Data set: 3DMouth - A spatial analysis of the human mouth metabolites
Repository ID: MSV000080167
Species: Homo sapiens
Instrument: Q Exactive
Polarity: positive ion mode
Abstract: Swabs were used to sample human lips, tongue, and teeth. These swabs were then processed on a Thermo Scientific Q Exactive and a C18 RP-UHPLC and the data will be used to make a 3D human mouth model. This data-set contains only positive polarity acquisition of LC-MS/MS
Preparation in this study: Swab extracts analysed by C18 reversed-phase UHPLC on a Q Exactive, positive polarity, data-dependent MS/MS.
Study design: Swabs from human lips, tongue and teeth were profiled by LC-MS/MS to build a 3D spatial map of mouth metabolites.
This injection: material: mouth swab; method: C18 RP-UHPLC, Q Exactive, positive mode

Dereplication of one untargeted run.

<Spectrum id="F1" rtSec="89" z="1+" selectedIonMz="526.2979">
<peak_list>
<ion mz="526.2978" intensity="59" ann="precursor"/>
<ion mz="415.4587" intensity="4"/>
<ion mz="372.2296" intensity="4"/>
<ion mz="284.1822" intensity="4"/>
<ion mz="283.1813" intensity="23" ann="C18H23N2O+"/>
<ion mz="245.1343" intensity="6"/>
<ion mz="244.1291" intensity="100" ann="C10H18N3O4+"/>
<ion mz="186.1236" intensity="26" ann="C8H16N3O2+"/>
<ion mz="155.0827" intensity="4"/>
<ion mz="147.0782" intensity="28"/>
<ion mz="136.0276" intensity="3"/>
<ion mz="130.1072" intensity="5"/>
<ion mz="129.1025" intensity="51" ann="C6H13N2O+"/>
<ion mz="84.0819" intensity="7" ann="C5H10N+"/>
</peak_list>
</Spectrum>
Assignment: Likely formula C23H39N7O7 ([M+H]+, ion C23H40N7O7+).

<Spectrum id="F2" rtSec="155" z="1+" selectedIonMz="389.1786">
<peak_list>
<ion mz="389.1779" intensity="100" ann="precursor"/>
<ion mz="261.1306" intensity="1" ann="C10H22NaO6+ (loss of C6H8O3)"/>
<ion mz="217.1067" intensity="1" ann="C10H17O5+ (loss of C6H13NaO4)"/>
<ion mz="173.0807" intensity="2" ann="C8H13O4+"/>
<ion mz="167.0339" intensity="1" ann="C8H7O4+"/>
<ion mz="155.0701" intensity="5"/>
<ion mz="149.0232" intensity="13" ann="C8H5O3+"/>
<ion mz="147.1035" intensity="1"/>
<ion mz="140.0681" intensity="1"/>
<ion mz="111.0455" intensity="1"/>
<ion mz="103.0757" intensity="2" ann="C5H11O2+"/>
</peak_list>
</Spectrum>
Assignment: Likely formula C16H30O9 ([M+Na]+, ion C16H30NaO9+). Another ion of the same compound would help confirm this.

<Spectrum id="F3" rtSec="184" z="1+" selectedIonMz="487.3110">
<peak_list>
<ion mz="149.0715" intensity="2"/>
<ion mz="147.1034" intensity="29"/>
<ion mz="133.0877" intensity="10"/>
<ion mz="117.0921" intensity="3"/>
<ion mz="104.0802" intensity="6"/>
<ion mz="103.0757" intensity="100" ann="C5H11O2+"/>
<ion mz="101.0600" intensity="18" ann="C5H9O2+"/>
<ion mz="89.0611" intensity="14"/>
<ion mz="87.0445" intensity="18" ann="C4H7O2+"/>
</peak_list>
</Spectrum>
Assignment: The ion is C22H47O11+. Another ion of the same compound would help confirm this.

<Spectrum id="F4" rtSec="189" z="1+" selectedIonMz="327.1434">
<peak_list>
<ion mz="327.1425" intensity="4" ann="precursor"/>
<ion mz="217.1067" intensity="7" ann="C10H17O5+ (loss of C6H6O2)"/>
<ion mz="175.0772" intensity="2"/>
<ion mz="174.0867" intensity="10"/>
<ion mz="173.0807" intensity="100" ann="C8H13O4+ (loss of C8H10O3)"/>
<ion mz="156.0737" intensity="7"/>
<ion mz="155.0701" intensity="66"/>
<ion mz="151.0865" intensity="3"/>
<ion mz="133.0861" intensity="6"/>
<ion mz="129.0546" intensity="14" ann="C6H9O3+ (loss of C10H14O4)"/>
<ion mz="127.0757" intensity="4"/>
<ion mz="112.0489" intensity="3"/>
<ion mz="111.0443" intensity="38" ann="C6H7O2+"/>
<ion mz="101.0600" intensity="9" ann="C5H9O2+"/>
<ion mz="89.0602" intensity="10" ann="C4H9O2+"/>
<ion mz="83.0505" intensity="8"/>
</peak_list>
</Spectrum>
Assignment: The ion is C16H23O7+. Another ion of the same compound would help confirm this.

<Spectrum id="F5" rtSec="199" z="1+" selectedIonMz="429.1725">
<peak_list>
<ion mz="429.1726" intensity="100" ann="precursor"/>
<ion mz="301.1252" intensity="1"/>
<ion mz="284.1178" intensity="2"/>
<ion mz="283.1146" intensity="13" ann="C12H20NaO6+ (loss of C6H10O4)"/>
<ion mz="259.0755" intensity="1"/>
<ion mz="258.1031" intensity="5"/>
<ion mz="257.0994" intensity="40" ann="C10H18NaO6+ (loss of C8H12O4)"/>
<ion mz="219.0760" intensity="3"/>
<ion mz="195.0991" intensity="1"/>
<ion mz="195.0624" intensity="1"/>
<ion mz="193.0969" intensity="1"/>
<ion mz="173.0807" intensity="5" ann="C8H13O4+"/>
<ion mz="155.0700" intensity="3"/>
<ion mz="149.0707" intensity="3"/>
<ion mz="147.1013" intensity="2" ann="C7H15O3+"/>
<ion mz="133.0859" intensity="2"/>
<ion mz="111.0445" intensity="1"/>
<ion mz="103.0756" intensity="5" ann="C5H11O2+"/>
<ion mz="89.0601" intensity="4" ann="C4H9O2+"/>
<ion mz="87.0445" intensity="1"/>
</peak_list>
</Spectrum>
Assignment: Likely formula C18H30O10 ([M+Na]+, ion C18H30NaO10+).
Ranked candidates for C18H30O10 [M+Na]+: 0.38 O=C(O)CCCCC(=O)OCCOCCOCCOC(=O)CCCCC(=O)O; 0.62 none of these

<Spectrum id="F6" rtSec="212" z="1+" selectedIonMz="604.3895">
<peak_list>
<ion mz="570.3525" intensity="3"/>
<ion mz="537.3228" intensity="3"/>
<ion mz="536.3226" intensity="9"/>
<ion mz="535.3126" intensity="4"/>
<ion mz="219.0787" intensity="3"/>
<ion mz="217.1104" intensity="8"/>
<ion mz="177.1119" intensity="20" ann="C8H17O4+"/>
<ion mz="175.0990" intensity="7"/>
<ion mz="173.0833" intensity="7"/>
<ion mz="155.0723" intensity="19"/>
<ion mz="147.1015" intensity="21" ann="C7H15O3+"/>
<ion mz="133.0859" intensity="63"/>
<ion mz="131.0717" intensity="9"/>
<ion mz="129.0923" intensity="3"/>
<ion mz="111.0453" intensity="3"/>
<ion mz="104.0801" intensity="3"/>
<ion mz="103.0757" intensity="52" ann="C5H11O2+"/>
<ion mz="92.0718" intensity="7"/>
<ion mz="89.0601" intensity="100" ann="C4H9O2+"/>
<ion mz="87.0445" intensity="37" ann="C4H7O2+"/>
<ion mz="85.0659" intensity="2"/>
<ion mz="83.0504" intensity="3"/>
</peak_list>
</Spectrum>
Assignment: Likely formula C27H54O13 ([M+NH4]+, ion C27H58NO13+).
Ranked candidates for C27H54O13 [M+NH4]+: 0.29 CC(C)(C)OC(=O)CCOCCOCCOCCOCCOCCOCCOCCOCCOCCOCCO; 0.14 C=CCOCCOCCOCCOCCOCCOCCOCCOCCOCCOCCOCCOCCO; 0.08 COC(=O)CCOCCOCCOCCOCCOCCOCCOCCOCCOCCOCCOC(C)C; 0.49 none of these

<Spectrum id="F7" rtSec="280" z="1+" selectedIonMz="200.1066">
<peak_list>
<ion mz="200.1068" intensity="100" ann="precursor"/>
<ion mz="185.0830" intensity="1"/>
<ion mz="183.0802" intensity="1" ann="C13H11O+ (loss of NH3)"/>
<ion mz="110.0557" intensity="1"/>
<ion mz="109.0525" intensity="17" ann="C6H7NO+•"/>
<ion mz="108.0446" intensity="8" ann="C6H6NO+ (loss of C7H8)"/>
<ion mz="107.0735" intensity="2" ann="C7H9N+•"/>
<ion mz="106.0653" intensity="6" ann="C7H8N+ (loss of C6H6O)"/>
</peak_list>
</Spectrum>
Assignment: Likely formula C13H13NO ([M+H]+, ion C13H14NO+).
